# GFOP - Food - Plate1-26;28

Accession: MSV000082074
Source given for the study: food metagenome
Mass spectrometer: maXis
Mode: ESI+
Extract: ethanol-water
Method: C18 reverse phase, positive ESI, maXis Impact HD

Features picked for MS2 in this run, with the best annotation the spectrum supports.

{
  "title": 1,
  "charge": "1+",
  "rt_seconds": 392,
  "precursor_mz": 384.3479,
  "data": [[70.0662, 47, "C4H8N+"], [88.0769, 481, "C4H10NO+"], [95.0846, 28], [109.1032, 44], [114.0915, 25, "C6H12NO+"], [121.1007, 46, "C9H13+"], [135.1147, 32], [139.1151, 26], [149.1325, 51, "C11H17+"], [153.1269, 27, "C10H17O+"], [163.1491, 34, "C12H19+"], [177.1626, 22], [295.2336, 25], [382.2443, 35], [384.3473, 999, "C23H46NO3+ precursor"]]
}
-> The ion is C23H46NO3+. Confidence 0.94.
Structure candidates for C23H45NO3 [M+H]+, most likely first: 0.27 Serinolamide A, CCCCCCCCCCCCCC=CCCC(=O)N(C)C(CO)COC; 0.73 not listed

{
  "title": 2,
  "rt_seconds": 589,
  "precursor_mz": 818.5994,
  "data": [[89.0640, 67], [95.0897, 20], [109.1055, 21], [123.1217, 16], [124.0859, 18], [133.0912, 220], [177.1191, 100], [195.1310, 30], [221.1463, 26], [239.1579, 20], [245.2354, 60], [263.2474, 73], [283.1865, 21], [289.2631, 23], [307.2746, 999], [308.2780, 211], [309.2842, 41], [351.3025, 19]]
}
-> Not annotated.

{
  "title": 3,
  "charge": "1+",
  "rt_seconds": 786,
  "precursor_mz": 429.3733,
  "data": [[135.0803, 44, "C9H11O+"], [137.0959, 44, "C9H13O+"], [149.0950, 100], [163.0757, 33], [163.1119, 100, "C11H15O+"], [164.0882, 33], [165.0908, 999, "C10H13O2+"], [166.0938, 92], [175.1139, 42], [177.0905, 145, "C11H13O2+"], [177.1296, 33], [191.1058, 175], [201.1264, 47], [205.1221, 181, "C13H17O2+"], [219.1367, 72], [229.1556, 37], [247.1690, 53, "C16H23O2+"], [429.3707, 141, "C29H49O2+ precursor"]]
}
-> The ion is C29H49O2+. Likely class: Prenol lipids. Confidence 0.98.
Structure candidates for C29H48O2 [M+H]+, most likely first: 0.26 Cc1c(C)c2c(c(C)c1O)CCC(C)(C=CCC(C)CCCC(C)CCCC(C)C)O2; 0.74 not listed

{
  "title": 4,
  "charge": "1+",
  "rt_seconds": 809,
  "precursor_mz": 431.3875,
  "data": [[109.1036, 16], [121.0644, 12], [122.0707, 10], [136.0884, 15], [137.0954, 52], [149.0947, 14], [163.1122, 27], [164.0839, 131, "C10H12O2+•"], [165.0912, 999, "C10H13O2+"], [166.0944, 113], [177.0912, 29], [191.1082, 28], [205.1236, 41, "C13H17O2+"], [307.2584, 14], [431.3837, 28]]
}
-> alpha-Tocopherol, Cc1c(C)c2c(c(C)c1O)CCC(C)(CCCC(C)CCCC(C)CCCC(C)C)O2 or a close isomer (C29H50O2, [M+H]+). Likely class: Prenol lipids. Confidence 0.94.
